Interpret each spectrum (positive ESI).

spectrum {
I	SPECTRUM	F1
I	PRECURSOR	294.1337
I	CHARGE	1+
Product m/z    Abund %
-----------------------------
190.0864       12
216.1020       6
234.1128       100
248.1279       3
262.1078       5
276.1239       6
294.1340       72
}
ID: Ion C15H20NO5+, likely [M+H]+ of C15H19NO5; structure open. Retention 4.7 min.
Annotated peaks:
  294.1340 C15H20NO5+ precursor
  276.1239 C15H18NO4+
  262.1078 C14H16NO4+
  234.1128 C13H16NO3+
  216.1020 C13H14NO2+
  190.0864 C11H12NO2+

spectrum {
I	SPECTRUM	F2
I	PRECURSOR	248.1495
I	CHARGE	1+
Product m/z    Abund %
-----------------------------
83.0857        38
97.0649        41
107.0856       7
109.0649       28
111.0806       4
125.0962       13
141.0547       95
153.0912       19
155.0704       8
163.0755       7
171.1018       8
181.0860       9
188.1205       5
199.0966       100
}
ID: Ion C11H22NO5+, likely [M+NH4]+ of C11H18O5; structure open. Retention 4.7 min.
Annotated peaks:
  199.0966 C10H15O4+
  181.0860 C10H13O3+
  171.1018 C9H15O3+
  163.0755 C10H11O2+
  155.0704 C8H11O3+
  153.0912 C9H13O2+
  125.0962 C8H13O+
  111.0806 C7H11O+
  109.0649 C7H9O+
  107.0856 C8H11+
  97.0649 C6H9O+
  83.0857 C6H11+

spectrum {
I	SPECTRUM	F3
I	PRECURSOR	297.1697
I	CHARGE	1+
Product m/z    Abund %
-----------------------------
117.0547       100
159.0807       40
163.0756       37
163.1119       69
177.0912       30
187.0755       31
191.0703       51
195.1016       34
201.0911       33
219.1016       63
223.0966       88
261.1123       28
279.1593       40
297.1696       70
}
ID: Ion formula C16H25O5+; adduct and structure open. Retention 4.7 min.
Annotated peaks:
  297.1696 C16H25O5+ precursor
  279.1593 C16H23O4+
  223.0966 C12H15O4+
  219.1016 C13H15O3+
  201.0911 C13H13O2+
  195.1016 C11H15O3+
  177.0912 C11H13O2+
  163.1119 C11H15O+
  163.0756 C10H11O2+
  159.0807 C11H11O+
  117.0547 C5H9O3+

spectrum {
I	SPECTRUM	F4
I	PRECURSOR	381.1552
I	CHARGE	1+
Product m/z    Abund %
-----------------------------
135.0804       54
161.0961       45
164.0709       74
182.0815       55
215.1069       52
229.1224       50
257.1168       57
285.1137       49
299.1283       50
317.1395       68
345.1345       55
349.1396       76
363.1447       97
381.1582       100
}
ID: Ion C19H25O8+, likely [M+H]+ of C19H24O8; structure open. Retention 4.8 min.
Annotated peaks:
  381.1582 C19H25O8+ precursor
  363.1447 C19H23O7+
  345.1345 C19H21O6+
  317.1395 C18H21O5+
  299.1283 C18H19O4+
  257.1168 C16H17O3+
  229.1224 C15H17O2+
  215.1069 C14H15O2+
  161.0961 C11H13O+
  135.0804 C9H11O+

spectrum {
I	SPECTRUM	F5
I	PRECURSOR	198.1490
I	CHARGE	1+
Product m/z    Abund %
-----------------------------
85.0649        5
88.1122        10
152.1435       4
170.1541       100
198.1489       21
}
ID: Ion formula C11H20NO2+; adduct and structure open. Retention 4.8 min.
Annotated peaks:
  198.1489 C11H20NO2+ precursor
  170.1541 C10H20NO+
  152.1435 C10H18N+
  88.1122 C5H14N+
  85.0649 C5H9O+

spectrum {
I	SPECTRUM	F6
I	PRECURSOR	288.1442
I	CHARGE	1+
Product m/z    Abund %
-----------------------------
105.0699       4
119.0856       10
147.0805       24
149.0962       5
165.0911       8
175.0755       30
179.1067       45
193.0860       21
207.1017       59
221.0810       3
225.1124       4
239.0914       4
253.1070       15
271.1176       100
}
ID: Ion C13H22NO6+, likely [M+NH4]+ of C13H18O6; structure open. Retention 4.8 min.
Annotated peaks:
  271.1176 C13H19O6+
  253.1070 C13H17O5+
  225.1124 C12H17O4+
  207.1017 C12H15O3+
  193.0860 C11H13O3+
  179.1067 C11H15O2+
  175.0755 C11H11O2+
  165.0911 C10H13O2+
  149.0962 C10H13O+
  147.0805 C10H11O+
  119.0856 C9H11+

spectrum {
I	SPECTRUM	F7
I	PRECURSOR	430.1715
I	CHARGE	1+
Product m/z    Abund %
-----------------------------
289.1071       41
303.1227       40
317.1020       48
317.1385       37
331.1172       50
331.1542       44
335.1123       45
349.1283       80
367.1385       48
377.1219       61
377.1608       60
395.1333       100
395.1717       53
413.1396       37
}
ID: Ion C19H28NO10+, likely [M+NH4]+ of C19H24O10; structure open. Retention 4.8 min.
Annotated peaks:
  395.1333 C19H23O9+
  377.1219 C19H21O8+
  367.1385 C18H23O8+
  349.1283 C18H21O7+
  335.1123 C17H19O7+
  331.1172 C18H19O6+
  317.1385 C18H21O5+
  317.1020 C17H17O6+
  303.1227 C17H19O5+
  289.1071 C16H17O5+

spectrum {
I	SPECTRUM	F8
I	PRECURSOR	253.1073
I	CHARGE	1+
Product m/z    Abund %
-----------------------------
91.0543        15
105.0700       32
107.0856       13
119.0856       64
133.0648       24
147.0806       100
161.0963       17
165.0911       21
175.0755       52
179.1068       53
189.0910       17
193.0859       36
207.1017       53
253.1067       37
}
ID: Ion formula C13H17O5+; adduct and structure open. Co-elutes with F6, which gives this ion as a fragment: possibly formed in the source. Retention 4.8 min.
Annotated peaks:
  253.1067 C13H17O5+ precursor
  207.1017 C12H15O3+
  193.0859 C11H13O3+
  189.0910 C12H13O2+
  179.1068 C11H15O2+
  175.0755 C11H11O2+
  165.0911 C10H13O2+
  161.0963 C11H13O+
  147.0806 C10H11O+
  133.0648 C9H9O+
  119.0856 C9H11+
  107.0856 C8H11+
  105.0700 C8H9+
  91.0543 C7H7+

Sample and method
Source given for the study: environmental samples
Instrument: Q Exactive
Method: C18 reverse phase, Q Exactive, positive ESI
Extract: solid phase extraction (PPL), methanol
Material: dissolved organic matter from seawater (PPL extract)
Dataset: Lab ETNP 2017 and 2018
